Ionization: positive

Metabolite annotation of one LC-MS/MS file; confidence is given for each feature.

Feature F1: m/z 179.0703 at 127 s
179.0707/100 (precursor), 174.9857/4, 161.0601/19 (C10H9O2+), 155.9752/14, 151.0754/11 (C9H11O2+), 146.9614/3, 145.0332/4, 137.0599/4 (C8H9O2+), 133.0650/8 (C9H9O+), 123.0442/46 (C7H7O2+), 119.0858/4, 119.0491/21 (C8H7O+), 105.0703/6 (C8H9+), 91.0542/11 (C7H7+), 88.0215/3, 84.0812/4, 58.0657/4, 56.9652/5
Assignment: Likely formula C10H10O3 ([M+H]+, ion C10H11O3+).
Chance of each structure for C10H10O3 [M+H]+: 5,6-dihydroxy-2-methyl-2,3-dihydroinden-1-one, CC1Cc2cc(O)c(O)cc2C1=O (0.17); 3-(3,4-dihydroxyphenyl)-2-methylprop-2-enal, CC(C=O)=Cc1ccc(O)c(O)c1 (0.04); 6,7-dihydroxy-3,4-dihydro-2H-naphthalen-1-one, O=C1CCCc2cc(O)c(O)cc21 (0.03); other (0.76)

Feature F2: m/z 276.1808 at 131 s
276.1808/46 (precursor), 266.0335/6, 217.1633/5, 216.1599/100 (C11H22NO3+), 198.1488/8 (C11H20NO2+), 188.0710/4, 130.0864/5 (C6H12NO2+), 120.0809/2, 114.0667/2, 110.0712/3, 88.0395/2, 86.0967/11 (C5H12N+), 84.0810/16 (C5H10N+), 72.0813/4 (C4H10N+), 72.0447/2, 70.0655/12 (C4H8N+), 62.0606/2
Assignment: Likely formula C13H25NO5 ([M+H]+, ion C13H26NO5+).

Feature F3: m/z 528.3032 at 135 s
302.1344/69 (C12H20N3O6+), 230.1139/10 (C9H16N3O4+), 205.0827/5 (C7H13N2O5+), 187.1084/3, 173.1285/3, 169.1340/3, 155.0814/22 (C7H11N2O2+), 136.0759/3, 130.0863/3, 116.0705/11 (C5H10NO2+), 114.0664/9 (C4H8N3O+), 110.0714/12 (C5H8N3+), 86.0966/28 (C5H12N+), 84.0810/18 (C5H10N+), 84.0448/5 (C4H6NO+), 74.0604/3, 72.0812/14 (C4H10N+), 70.0655/100 (C4H8N+)
Assignment: Likely formula C24H41N5O8 ([M+H]+, ion C24H42N5O8+). Likely class: Polypeptides.

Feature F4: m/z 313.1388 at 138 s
279.1056/8, 278.1022/82 (C14H16NO5+), 277.1186/5 (C14H17N2O4+), 260.0918/40 (C14H14NO4+), 253.1186/45 (C12H17N2O4+), 250.1077/29 (C13H16NO4+), 237.0959/8, 236.0920/100 (C12H14NO4+), 235.1080/22 (C12H15N2O3+), 210.1127/33 (C11H16NO3+), 208.0972/51 (C11H14NO3+), 180.1024/6 (C10H14NO2+), 176.0569/9, 164.1072/22 (C10H14NO+), 120.0444/6 (C7H6NO+), 86.0967/9 (C5H12N+), 84.0810/13 (C5H10N+), 70.0655/8 (C4H8N+)
Assignment: Tentative composition C14H21N2O6+.

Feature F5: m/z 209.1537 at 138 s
209.1532/19 (precursor), 191.1434/23 (C13H19O+), 173.1327/16 (C13H17+), 163.1484/19 (C12H19+), 149.1328/63 (C11H17+), 147.1172/8 (C11H15+), 131.0856/8 (C10H11+), 121.1014/12 (C9H13+), 111.0809/6 (C7H11O+), 109.1014/61 (C8H13+), 107.0856/26 (C8H11+), 105.0701/6 (C8H9+), 99.0807/6 (C6H11O+), 95.0856/100 (C7H11+), 93.0700/50 (C7H9+), 81.0701/88 (C6H9+), 79.0546/5 (C6H7+), 67.0547/19 (C5H7+)
Assignment: Ion formula C13H21O2+; adduct and structure open.

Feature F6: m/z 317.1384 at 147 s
300.1309/5, 299.1277/40 (C18H19O4+), 271.1080/4, 193.0864/5 (C11H13O3+), 189.0913/7 (C12H13O2+), 176.0793/6, 175.0756/76 (C11H11O2+), 163.0756/19 (C10H11O2+), 161.0599/4, 151.0756/7 (C9H11O2+), 149.0599/29 (C9H9O2+), 137.0598/14 (C8H9O2+), 125.0598/6 (C7H9O2+), 123.0442/100 (C7H7O2+), 114.0663/8, 86.0966/8, 84.0809/5, 70.0656/5
Assignment: Ion formula C18H21O5+; adduct and structure open.

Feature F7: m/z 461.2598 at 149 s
233.1496/39 (C10H21N2O4+), 229.1181/19 (C10H17N2O4+), 215.1397/21 (C10H19N2O3+), 201.1236/42 (C9H17N2O3+), 187.1443/35 (C9H19N2O2+), 183.1130/29 (C9H15N2O2+), 173.1288/15 (C8H17N2O2+), 132.1021/15 (C6H14NO2+), 116.0708/14 (C5H10NO2+), 110.0714/12 (C5H8N3+), 102.0549/17 (C4H8NO2+), 101.0711/12 (C4H9N2O+), 86.0966/100 (C5H12N+), 84.0809/32 (C5H10N+), 84.0446/18 (C4H6NO+), 74.0604/44 (C3H8NO+), 72.0811/35 (C4H10N+), 70.0655/41 (C4H8N+)
Assignment: Likely formula C20H36N4O8 ([M+H]+, ion C20H37N4O8+).

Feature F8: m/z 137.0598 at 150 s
137.0599/100 (precursor), 128.9510/17, 120.0525/2, 119.0493/48 (C8H7O+), 114.9713/8, 109.0650/7 (C7H9O+), 95.0491/2 (C6H7O+), 92.0580/2, 91.0544/70 (C7H7+ benzyl/tropylium), 88.9686/3, 81.0701/5 (C6H9+), 67.0549/2 (C5H7+), 55.9350/10
Assignment: Phenylacetic acid, C8H8O2, [M+H]+, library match (level 2). SMILES c1cccc(CC(=O)O)c1

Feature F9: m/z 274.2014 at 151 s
274.2014/100 (precursor), 256.1909/63 (C14H26NO3+), 255.1708/4, 238.1809/16 (C14H24NO2+), 232.9282/4, 212.1644/7 (C12H22NO2+), 130.0861/4 (C6H12NO2+), 124.0756/3 (C7H10NO+), 120.0811/8 (C8H10N+), 116.0699/4 (C5H10NO2+), 114.0664/4, 110.0713/9, 93.0701/4 (C7H9+), 86.0967/15 (C5H12N+), 84.0810/33 (C5H10N+), 72.0811/12 (C4H10N+), 70.0655/61 (C4H8N+), 69.0703/4 (C5H9+)
Assignment: Likely formula C14H27NO4 ([M+H]+, ion C14H28NO4+).

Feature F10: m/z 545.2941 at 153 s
428.2131/9 (C18H30N5O7+), 357.1775/41 (C15H25N4O6+), 244.0932/70 (C9H14N3O5+), 226.0829/18 (C9H12N3O4+), 216.0984/32 (C8H14N3O4+), 199.0717/14, 189.1239/7 (C8H17N2O3+), 185.1289/21 (C9H17N2O2+), 157.1337/10 (C8H17N2O+), 116.0706/11 (C5H10NO2+), 110.0715/9 (C5H8N3+), 102.0551/21 (C4H8NO2+), 87.0555/16 (C3H7N2O+), 86.0966/100 (C5H12N+), 84.0812/12 (C5H10N+), 84.0447/9 (C4H6NO+), 72.0811/20 (C4H10N+), 70.0655/25 (C4H8N+)
Assignment: Likely formula C23H40N6O9 ([M+H]+, ion C23H41N6O9+). Likely class: Carboxylic acids and derivatives.

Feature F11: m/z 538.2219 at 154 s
459.2695/14, 458.2654/100 (C25H36N3O5+), 294.2156/18, 292.2027/10 (C16H26N3O2+), 277.1904/16 (C16H25N2O2+), 222.1125/58 (C12H16NO3+), 220.1340/10 (C13H18NO2+), 213.1235/19 (C10H17N2O3+), 206.1175/45 (C12H16NO2+), 136.0765/12 (C8H10NO+), 129.1026/6 (C6H13N2O+), 120.0814/11 (C8H10N+), 116.0713/15 (C5H10NO2+), 110.0719/13 (C5H8N3+), 86.0966/46 (C5H12N+), 84.0810/22 (C5H10N+), 72.0811/77 (C4H10N+), 70.0654/41 (C4H8N+)
Assignment: Likely formula C25H35N3O8S ([M+H]+, ion C25H36N3O8S+).

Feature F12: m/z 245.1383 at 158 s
227.1281/12 (C12H19O4+), 209.1174/8 (C12H17O3+), 191.1069/24 (C12H15O2+), 181.1225/15 (C11H17O2+), 167.1069/3, 163.1120/23 (C11H15O+), 149.0963/6 (C10H13O+), 146.1177/5, 145.1013/5 (C11H13+), 135.1170/5 (C10H15+), 131.0857/3, 122.1046/5, 121.1013/100 (C9H13+), 119.0857/5 (C9H11+), 86.0966/4, 72.0811/6
Assignment: Likely formula C12H20O5 ([M+H]+, ion C12H21O5+).
